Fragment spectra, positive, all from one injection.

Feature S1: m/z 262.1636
- Dominant: 85.0275 [C4H5O2+],262.1638 [C12H24NO5+ (precursor)]
- Intermediate: 145.0484 [C6H9O4+]
- Minor: 143.9868,144.1012 [C7H14NO2+],146.0455,150.0403,170.0468,178.0356,204.1240,209.0412,221.0499,235.0157,237.9385,255.9369
Interpretation: Fragments are those of a acylcarnitine. Mass fits CAR 5:0;O, C12H23NO5, as [M+H]+. Retention time: 39 s.

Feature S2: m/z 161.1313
- Dominant: 161.1311 [C12H17+ (precursor)]
- Intermediate: 105.0687 [C8H9+ (C4H8 lost)],119.0841 [C9H11+ (C3H6 lost)]
- Minor: 79.0538 [C6H7+ (C6H10 lost)],81.0682 [C6H9+ (C6H8 lost)],91.0525 [C7H7+ (C5H10 lost)],92.0532,93.0685 [C7H9+ (C5H8 lost)],95.0834 [C7H11+ (C5H6 lost)],107.0872,107.1055,114.9599,120.0941,125.0233,131.0863,132.0902,133.0993 [C10H13+ (C2H4 lost)],141.9484
Interpretation: Composition C12H17+; not identified further. Confidence 1.00. Retention time: 108 s.

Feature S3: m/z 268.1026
- Dominant: 152.0553 [C5H6N5O+]
- Intermediate: 85.0268 [C4H5O2+],117.0542 [C5H9O3+],127.0375 [C6H7O3+],136.0617,145.0493,152.0331 [C7H6NO3+],153.0595,163.0567,216.9701,268.1028 [C10H14N5O4+ (precursor)]
- Minor: 86.0342,91.0379,122.0746,131.0460,133.0175,134.0475,145.1103,153.0377,176.1091,176.2154,178.0581,181.9996,208.0607,209.0618,219.0175,225.9915,227.0497,227.9991,250.0666,252.9497
Interpretation: C10H14N5O4+; most likely C10H13N5O4 as [M+H]+. No structure assigned. Confidence 1.00. Retention time: 39 s.
Ranked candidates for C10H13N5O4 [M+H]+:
2'-Deoxyguanosine, N=c1nc(O)c2ncn(C3CC(O)C(CO)O3)c2[nH]1, p=44%
none of these, p=56%

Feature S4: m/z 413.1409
- Dominant: 136.0607 [C5H6N5+ protonated adenine],281.0985
- Intermediate: 162.0407,282.1006,413.1387 [C15H21N6O8+ (precursor)]
- Minor: 120.0675,137.0622,411.1198
Interpretation: [M+H]+, C15H20N6O8, n1cnc2c(ncn2C2OC(CO)C(O)C2O)c1NC(=O)NC(C(=O)O)C(C)O, N6-Threonylcarbamoyladenosine [level 2]. Compound class: Nucleosides, nucleotides, and analogues > Purine nucleosides. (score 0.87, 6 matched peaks). Retention time: 90 s.

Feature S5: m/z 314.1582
- Dominant: 121.0635 [C8H9O+],314.1582 [C15H24NO6+ (precursor)]
- Intermediate: 152.1062 [C9H14NO+]
- Minor: 122.0669
Interpretation: C15H24NO6+; most likely C15H23NO6 as [M+H]+. No structure assigned. Confidence 0.99. Retention time: 23 s.
Ranked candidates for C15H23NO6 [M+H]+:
CNCCc1ccc(OC2OC(CO)C(O)C(O)C2O)cc1 (in silico), p=23%
none of these, p=77%

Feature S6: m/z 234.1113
- Dominant: 234.1103 [C13H16NO3+ (precursor)]
- Intermediate: 175.0608,189.0771,190.0842 [C11H12NO2+ (C2H4O lost)]
- Minor: 128.0538,130.0669,133.0280 [C8H5O2+],146.0599 [C9H8NO+ (C4H8O2 lost)],147.0418 [C9H7O2+ (C4H9NO lost)],147.0674,148.0741 [C9H10NO+ (C4H6O2 lost)],152.0728,160.0733 [C10H10NO+ (C3H6O2 lost)],161.1316,162.0939,163.0905,164.0337 [C8H6NO3+ (C5H10 lost)],170.0602,172.0731 [C11H10NO+ (C2H6O2 lost)],174.0529 [C10H8NO2+ (C3H8O lost)],174.0873,175.0921,176.0614,177.0598,179.0558,190.0600,191.0908,193.0479,195.0152,196.1001,198.0173,200.0654,201.0239,212.9599,216.0979,231.9277
Interpretation: Composition C13H16NO3+; not identified further. Class: Quinolines and derivatives. Confidence 1.00. Retention time: 92 s.

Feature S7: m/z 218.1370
- Dominant: 85.0277 [C4H5O2+],218.1387 [C10H20NO4+ (precursor)]
- Intermediate: 157.0741,159.0630 [C7H11O4+ (C3H9N lost)]
- Minor: 130.0621,143.9934,144.1048,160.0660,161.0728,172.0932,175.0504,175.0885,183.1414,191.0565,200.1234
Interpretation: Composition C10H20NO4+; not identified further. Confidence 0.94. Retention time: 33 s.

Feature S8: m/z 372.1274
- Dominant: 124.0376 [C6H6NO2+],250.0692 [C12H12NO5+],268.0800 [C12H14NO6+],372.1255 [C16H22NO9+ (precursor)]
- Intermediate: 106.0280 [C6H4NO+],109.0280 [C6H5O2+],125.0418,127.0366 [C6H7O3+],147.0429 [C9H7O2+],232.0596,251.0691,269.0802,286.0917 [C12H16NO7+ (C4H6O2 lost)]
- Minor: 97.0277,107.0360,194.0528,304.1816,369.7144,370.2237
Interpretation: C16H22NO9+; most likely C16H21NO9 as [M+H]+. No structure assigned. Confidence 0.96. Retention time: 99 s.
Ranked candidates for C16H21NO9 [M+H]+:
CC(C)(OC1OC(COC(=O)c2cccnc2)C(O)C(O)C1O)C(=O)O (in silico), p=13%
none of these, p=87%

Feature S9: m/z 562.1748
- Dominant: 152.0693 [C8H10NO2+]
- Intermediate: 85.0275 [C4H5O2+],105.0174 [C3H5O4+],127.0389 [C6H7O3+],134.0604,145.0486 [C6H9O4+],153.0710,231.0471 [C9H11O7+],249.0611,562.1746 [C23H32NO15+ (precursor)]
- Minor: 87.0072,159.0282,207.0671
Interpretation: Composition C23H32NO15+; not identified further. Confidence 0.95. Retention time: 150 s.

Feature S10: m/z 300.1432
- Dominant: 121.0635 [C8H9O+],300.1429 [C14H22NO6+ (precursor)]
- Intermediate: 122.0668,138.0894 [C8H12NO+]
Interpretation: C14H22NO6+; most likely C14H21NO6 as [M+H]+. No structure assigned. Confidence 0.99. Retention time: 21 s.
Ranked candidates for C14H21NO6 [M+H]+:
NCCc1ccc(OC2OC(CO)C(O)C(O)C2O)cc1 (in silico), p=15%
none of these, p=85%

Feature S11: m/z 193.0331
- Dominant: 129.0170 [C5H5O4+ (CH2O2 + H2O lost)],138.9999,147.0272 [C5H7O5+ (CH2O2 lost)],157.0115 [C6H5O5+ (2 H2O lost)],175.0221 [C6H7O6+ (H2O lost)]
- Intermediate: 87.0053,111.0066 [C5H3O3+ (CH6O4 lost)],115.0013,176.0257
- Minor: 121.0218,130.0162,140.0039,148.0178,158.0157
Interpretation: C6H8O7, seen as [M+H]+. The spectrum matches Citric acid, O=C(O)CC(O)(CC(=O)O)C(=O)O (MSI level 2). Class: Organic acids and derivatives > Carboxylic acids and derivatives. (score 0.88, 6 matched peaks). Retention time: 21 s.

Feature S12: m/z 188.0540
- Dominant: 142.0498 [C6H8NO3+ (CH2O2 lost)],170.0432 [C7H8NO4+ (H2O lost)],188.0536 [C7H10NO5+ (precursor)]
- Intermediate: 102.0535 [C4H8NO2+ (C3H2O3 lost)],114.0535 [C5H8NO2+ (C2H2O3 lost)],124.0365,143.0484,171.0439,177.0424
- Minor: 102.0384
Interpretation: Composition C7H10NO5+; not identified further. Class: Carboxylic acids and derivatives. Confidence 1.00. Retention time: 26 s.
Ranked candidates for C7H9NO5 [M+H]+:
Macpca, O=C(O)CC(=O)NC1(C(=O)O)CC1, p=24%
none of these, p=76%

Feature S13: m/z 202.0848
- Dominant: 144.0808 [C10H10N+ (C2H2O2 lost)],172.0745 [C11H10NO+ (CH2O lost)],202.0842 [C12H12NO2+ (precursor)]
- Intermediate: 143.0725,187.0585
- Minor: 115.0534,117.0686,128.0488 [C9H6N+ (C3H6O2 lost)],129.0674 [C10H9+ (C2H3NO2 lost)],131.0494 [C9H7O+ (C3H5NO lost)],135.0418 [C8H7O2+ (C4H5N lost)],135.0758,142.0572,144.1290,145.0881,146.0945 [C10H12N+ (C2O2 lost)],157.0527,159.0652,160.0745 [C10H10NO+ (C2H2O lost)],171.9796,173.0395,173.0788,174.0897 [C11H12NO+ (CO lost)],179.0578,188.0727
Interpretation: Composition C12H12NO2+; not identified further. Confidence 0.99. Retention time: 112 s.

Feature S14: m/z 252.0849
- Dominant: 134.0434 [C4H8NO4+],252.0838 [C12H14NO5+ (precursor)]
- Intermediate: 88.0380 [C3H6NO2+],91.0534 [C7H7+ benzyl/tropylium],116.0332 [C4H6NO3+],234.0746 [C12H12NO4+ (H2O lost)]
- Minor: 135.0421,136.0746 [C8H10NO+],206.0791 [C11H12NO3+ (CH2O2 lost)]
Interpretation: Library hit: Phenylacetylaspartic acid; C12H13NO5; [M+H]+; O=C(O)CC(NC(=O)Cc1ccccc1)C(=O)O. Class: Organic acids and derivatives > Carboxylic acids and derivatives. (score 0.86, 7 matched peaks). Retention time: 105 s.

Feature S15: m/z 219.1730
- Dominant: 161.1310 [C12H17+ (C3H6O lost)],201.1623 [C15H21+ (H2O lost)],219.1736 [C15H23O+ (precursor)]
- Intermediate: 85.0644 [C5H9O+],105.0703 [C8H9+],107.0843 [C8H11+],119.0839 [C9H11+],121.1044,131.0835 [C10H11+ (C5H12O lost)],145.0984,147.1149 [C11H15+ (C4H8O lost)],157.1016,158.1120,159.1164 [C12H15+ (C3H8O lost)],160.1169,162.1370,163.1132,172.1235,173.1315 [C13H17+ (C2H6O lost)],202.1670,203.1038,203.1766
- Minor: 97.0625,115.0473,116.0621,117.9901,132.0885,133.1003 [C10H13+ (C5H10O lost)],135.0776,135.1130,148.1137,167.0889,170.9643,187.1446,199.1499,201.0591
Interpretation: Composition C15H23O+; not identified further. Confidence 1.00. Retention time: 114 s.

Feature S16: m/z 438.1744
- Dominant: 258.1115 [C15H16NO3+],276.1211 [C15H18NO4+],438.1747 [C21H28NO9+ (precursor)]
- Intermediate: 127.1076,204.0639 [C11H10NO3+],226.0861 [C14H12NO2+],259.1105 [C19H15O+],277.1245
- Minor: 109.0984,133.0453,146.0591,174.0562,180.0784,199.0620,203.1794 [C15H23+],205.0674,221.1889 [C15H25O+],227.0882 [C11H15O5+],228.0634 [C13H10NO3+],231.0406,243.0826 [C11H15O6+],260.1161,420.1584 [C21H26NO8+ (H2O lost)],436.2494
Interpretation: C21H28NO9+; most likely C21H27NO9 as [M+H]+. No structure assigned. Class: Quinolines and derivatives. Confidence 0.92. Retention time: 104 s.

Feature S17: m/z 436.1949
- Dominant: 256.1322 [C16H18NO2+],274.1427 [C16H20NO3+],436.1949 [C22H30NO8+ (precursor)]
- Intermediate: 91.0540 [C7H7+],105.0312 [C7H5O+],172.0760,190.0846 [C11H12NO2+],193.0476 [C10H9O4+],202.0856 [C12H12NO2+],226.0874,257.1333,434.0939
- Minor: 85.0264 [C4H5O2+],91.0365,127.0378 [C6H7O3+],142.9979,176.0674,185.0090,204.0663,209.0827,219.0184,224.1059 [C15H14NO+],237.0269,258.1104 [C15H16NO3+],270.0089,274.0981,275.1422 [C20H19O+],276.1258,285.0819,309.0333,360.0809,394.1498,395.0876,395.1200,411.0640,434.1280
Interpretation: C22H30NO8+; most likely C22H29NO8 as [M+H]+. No structure assigned. Class: Quinolines and derivatives. Confidence 0.92. Retention time: 100 s.

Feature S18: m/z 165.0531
- Dominant: 137.0571 [C8H9O2+ (CO lost)],165.0540 [C9H9O3+ (precursor)]
- Intermediate: 84.9579
- Minor: 77.0375 [C6H5+ (C3H4O3 lost)],105.0410,107.0471 [C7H7O+ (C2H2O2 lost)],109.0324,109.0492,109.0642 [C7H9O+ (C2O2 lost)],113.9609,138.0643,163.0359
Interpretation: Composition C9H9O3+; not identified further. Confidence 1.00. Retention time: 88 s.

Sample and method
Organism or sample type: Citrus sinensis
Acquired on: maXis 4G
Preparation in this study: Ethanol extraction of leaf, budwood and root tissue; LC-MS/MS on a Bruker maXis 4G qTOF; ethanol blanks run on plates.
This injection: extract: ethanol; health: Survivor; genotype: rootstock Sour Orange; material: Leaf; disease rating: 2.5; setting: orchard grove; strain: Parson Brown scion
Title: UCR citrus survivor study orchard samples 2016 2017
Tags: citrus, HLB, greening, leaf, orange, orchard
